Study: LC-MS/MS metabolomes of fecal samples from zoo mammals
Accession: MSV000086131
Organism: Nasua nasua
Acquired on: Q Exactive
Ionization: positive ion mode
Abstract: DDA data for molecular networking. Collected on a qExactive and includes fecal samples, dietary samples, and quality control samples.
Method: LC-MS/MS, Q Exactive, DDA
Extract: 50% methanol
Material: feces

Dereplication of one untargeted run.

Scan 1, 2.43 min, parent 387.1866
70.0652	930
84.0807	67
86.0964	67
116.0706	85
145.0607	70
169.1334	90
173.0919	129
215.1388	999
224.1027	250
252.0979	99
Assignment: Ion C16H27N4O7+, likely [M+H]+ of C16H26N4O7; structure open. Likely class: Polypeptides.
Ranked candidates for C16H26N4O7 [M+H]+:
  CC(C)C(NC(=O)C1CCCN1C(=O)CNC(=O)C(N)CC(=O)O)C(=O)O (in silico), p=19%
  something else, p=81%

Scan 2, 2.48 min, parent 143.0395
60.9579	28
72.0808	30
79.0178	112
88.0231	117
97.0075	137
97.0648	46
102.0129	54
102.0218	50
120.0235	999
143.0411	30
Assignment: Unassigned.

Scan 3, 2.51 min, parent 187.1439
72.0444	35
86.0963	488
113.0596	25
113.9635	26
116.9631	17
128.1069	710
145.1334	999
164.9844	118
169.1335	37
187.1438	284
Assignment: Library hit: N-(5-acetamidopentyl)acetamide; C9H18N2O2; [M+H]+; CC(=O)NCCCCCNC(C)=O.

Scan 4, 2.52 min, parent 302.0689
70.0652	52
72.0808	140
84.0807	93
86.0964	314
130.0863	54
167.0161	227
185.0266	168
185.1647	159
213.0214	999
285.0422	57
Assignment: Composition C12H16NO6S+; not identified further.
Ranked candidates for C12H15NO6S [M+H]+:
  NC(CSc1cc(CCC(=O)O)cc(O)c1O)C(=O)O (in silico), p=12%
  something else, p=88%

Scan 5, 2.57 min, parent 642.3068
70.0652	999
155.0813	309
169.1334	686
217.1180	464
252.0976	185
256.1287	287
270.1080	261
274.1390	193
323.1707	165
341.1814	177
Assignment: Ion C27H44N7O11+, likely [M+H]+ of C27H43N7O11; structure open.
Ranked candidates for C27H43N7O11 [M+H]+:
  CC(C)C(NC(=O)C1CCCN1C(=O)CNC(=O)C(N)CC(=O)O)C(=O)NCC(=O)N1CCCC1C(=O)NC(C(=O)O)C(C)O (in silico), p=17%
  something else, p=83%

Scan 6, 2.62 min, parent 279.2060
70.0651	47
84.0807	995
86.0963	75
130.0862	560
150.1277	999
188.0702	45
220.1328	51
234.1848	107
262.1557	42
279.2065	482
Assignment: Composition C16H27N2O2+; not identified further.

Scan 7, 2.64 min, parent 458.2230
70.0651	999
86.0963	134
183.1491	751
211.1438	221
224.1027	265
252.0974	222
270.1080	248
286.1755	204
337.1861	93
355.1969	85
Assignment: Ion C19H32N5O8+, likely [M+H]+ of C19H31N5O8; structure open.

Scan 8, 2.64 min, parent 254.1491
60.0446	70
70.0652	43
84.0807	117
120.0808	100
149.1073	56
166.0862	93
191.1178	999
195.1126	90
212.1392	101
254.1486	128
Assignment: Composition C12H20N3O3+; not identified further. Likely class: Carboxylic acids and derivatives.

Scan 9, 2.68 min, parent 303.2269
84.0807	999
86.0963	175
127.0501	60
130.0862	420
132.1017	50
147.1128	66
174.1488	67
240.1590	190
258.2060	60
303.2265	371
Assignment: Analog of Lys-C8:0 (CCCCCCCC(=O)NC(CCCCN)C(=O)O); mass difference +30.0106, +CH2O. Formula C15H30N2O4, [M+H]+. The link is tentative.

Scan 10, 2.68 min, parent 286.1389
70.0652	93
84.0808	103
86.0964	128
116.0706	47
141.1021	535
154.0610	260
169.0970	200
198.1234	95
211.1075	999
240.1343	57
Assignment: Fragments: 211.1075 C10H15N2O3+, 169.0970 C8H13N2O2+, 154.0610 C6H8N3O2+, 141.1021 C7H13N2O+. Ion C12H20N3O5+, likely [M+H]+ of C12H19N3O5; structure open.
Ranked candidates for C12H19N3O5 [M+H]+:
  CC(C)CC1NC(=O)C(CC(=O)NCC(=O)O)NC1=O (in silico), p=20%
  something else, p=80%

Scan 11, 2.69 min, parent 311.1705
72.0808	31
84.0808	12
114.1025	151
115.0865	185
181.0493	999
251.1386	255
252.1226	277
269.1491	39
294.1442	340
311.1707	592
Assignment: Ion C14H23N4O4+, likely [M+H]+ of C14H22N4O4; structure open.
Ranked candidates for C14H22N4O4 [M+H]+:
  COc1cc(C(=O)NCCCCN=C(N)N)cc(OC)c1O, p=42%
  something else, p=58%

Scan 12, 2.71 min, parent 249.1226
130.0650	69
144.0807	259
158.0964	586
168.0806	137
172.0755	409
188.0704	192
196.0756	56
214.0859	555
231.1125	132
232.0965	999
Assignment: Composition C13H17N2O3+; not identified further.

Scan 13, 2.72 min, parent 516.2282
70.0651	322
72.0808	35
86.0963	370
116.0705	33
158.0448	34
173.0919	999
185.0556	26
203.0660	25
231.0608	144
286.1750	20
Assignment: Fragments: 173.0919 C7H13N2O3+, 86.0963 C5H12N+. Composition C21H34N5O10+; not identified further.

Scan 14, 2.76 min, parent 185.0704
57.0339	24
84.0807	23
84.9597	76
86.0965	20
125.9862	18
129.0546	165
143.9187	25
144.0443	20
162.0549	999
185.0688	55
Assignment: No annotation.

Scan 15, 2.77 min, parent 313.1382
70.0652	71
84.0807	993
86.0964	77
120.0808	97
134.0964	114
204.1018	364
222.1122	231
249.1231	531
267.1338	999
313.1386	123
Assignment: Best ion formula, uncertain: C14H21N2O6+.
Ranked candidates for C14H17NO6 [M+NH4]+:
  2-[[(1R)-1-carboxy-2-phenylethyl]amino]pentanedioic acid, O=C(O)CCC(NC(Cc1ccccc1)C(=O)O)C(=O)O, p=12%
  something else, p=88%

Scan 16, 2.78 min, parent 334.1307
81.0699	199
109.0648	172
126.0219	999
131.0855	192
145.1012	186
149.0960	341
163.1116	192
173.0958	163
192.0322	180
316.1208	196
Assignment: Main product ions: 149.0960 C10H13O+, 126.0219 C2H8NO3S+. Best ion formula, uncertain: C14H24NO6S+.

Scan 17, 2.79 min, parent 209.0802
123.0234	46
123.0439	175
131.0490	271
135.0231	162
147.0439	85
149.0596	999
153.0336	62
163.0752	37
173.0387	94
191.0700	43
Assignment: Composition C11H13O4+; not identified further.

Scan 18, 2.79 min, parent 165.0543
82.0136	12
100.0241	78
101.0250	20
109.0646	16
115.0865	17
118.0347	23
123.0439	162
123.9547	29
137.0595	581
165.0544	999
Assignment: Composition C9H9O3+; not identified further.

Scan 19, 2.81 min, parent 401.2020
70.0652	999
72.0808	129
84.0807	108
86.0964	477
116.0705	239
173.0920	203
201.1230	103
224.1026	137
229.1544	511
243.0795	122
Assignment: Ion C17H29N4O7+, likely [M+H]+ of C17H28N4O7; structure open.

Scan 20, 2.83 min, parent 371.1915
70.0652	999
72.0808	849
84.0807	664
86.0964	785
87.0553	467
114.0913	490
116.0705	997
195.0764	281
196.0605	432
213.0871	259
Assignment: Fragment formulas: 116.0705 C5H10NO2+, 72.0808 C4H10N+, 70.0652 C4H8N+. Ion C16H27N4O6+, likely [M+H]+ of C16H26N4O6; structure open.

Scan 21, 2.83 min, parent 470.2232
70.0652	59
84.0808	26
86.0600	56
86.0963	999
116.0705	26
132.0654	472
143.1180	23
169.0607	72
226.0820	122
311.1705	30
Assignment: Peaks explained: 132.0654 C5H10NO3+, 86.0963 C5H12N+. Composition C20H32N5O8+; not identified further. Likely class: Polypeptides.

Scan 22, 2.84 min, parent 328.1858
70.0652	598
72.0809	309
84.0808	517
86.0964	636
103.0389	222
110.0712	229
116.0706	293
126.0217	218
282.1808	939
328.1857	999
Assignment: Ion C15H26N3O5+, likely [M+H]+ of C15H25N3O5; structure open.

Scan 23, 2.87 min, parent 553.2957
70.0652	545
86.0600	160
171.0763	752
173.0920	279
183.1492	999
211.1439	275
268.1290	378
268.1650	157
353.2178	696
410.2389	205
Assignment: Fragment formulas: 268.1290 C12H18N3O4+, 183.1492 C10H19N2O+, 171.0763 C7H11N2O3+, 70.0652 C4H8N+. Ion C25H41N6O8+, likely [M+H]+ of C25H40N6O8; structure open.

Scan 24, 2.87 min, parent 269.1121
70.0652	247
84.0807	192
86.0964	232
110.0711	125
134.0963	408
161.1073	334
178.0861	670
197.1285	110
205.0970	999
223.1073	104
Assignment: Fragment formulas: 205.0970 C11H13N2O2+, 178.0861 C10H12NO2+. Ion C12H17N2O5+, likely [M+H]+ of C12H16N2O5; structure open. Likely class: Carboxylic acids and derivatives.
Ranked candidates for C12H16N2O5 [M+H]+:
  NC(CCCCn1c(C=O)ccc1C(=O)O)C(=O)O (in silico), p=18%
  something else, p=82%

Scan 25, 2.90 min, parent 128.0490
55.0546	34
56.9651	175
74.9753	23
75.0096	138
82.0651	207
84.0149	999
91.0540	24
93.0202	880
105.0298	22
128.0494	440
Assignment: Unknown.

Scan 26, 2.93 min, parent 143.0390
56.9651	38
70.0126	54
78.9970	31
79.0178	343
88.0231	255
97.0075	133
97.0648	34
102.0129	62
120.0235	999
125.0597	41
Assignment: Unknown.

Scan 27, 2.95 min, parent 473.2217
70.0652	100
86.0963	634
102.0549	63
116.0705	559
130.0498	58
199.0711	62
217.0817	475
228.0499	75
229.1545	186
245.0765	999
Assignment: Composition C20H33N4O9+; not identified further.

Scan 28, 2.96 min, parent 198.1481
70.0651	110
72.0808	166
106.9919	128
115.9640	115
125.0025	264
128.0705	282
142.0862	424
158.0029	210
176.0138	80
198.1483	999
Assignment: Peaks explained: 142.0862 C7H12NO2+, 128.0705 C6H10NO2+, 72.0808 C4H10N+. Composition C11H20NO2+; not identified further.

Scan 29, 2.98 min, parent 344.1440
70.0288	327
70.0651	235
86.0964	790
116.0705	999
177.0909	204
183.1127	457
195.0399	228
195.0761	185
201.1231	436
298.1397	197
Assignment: Best ion formula, uncertain: C14H22N3O7+. This ion alone may not settle the call.

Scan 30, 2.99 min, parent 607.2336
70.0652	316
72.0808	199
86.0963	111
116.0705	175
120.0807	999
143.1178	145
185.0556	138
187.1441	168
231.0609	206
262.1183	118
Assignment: Ion C26H35N6O11+, likely [M+H]+ of C26H34N6O11; structure open.
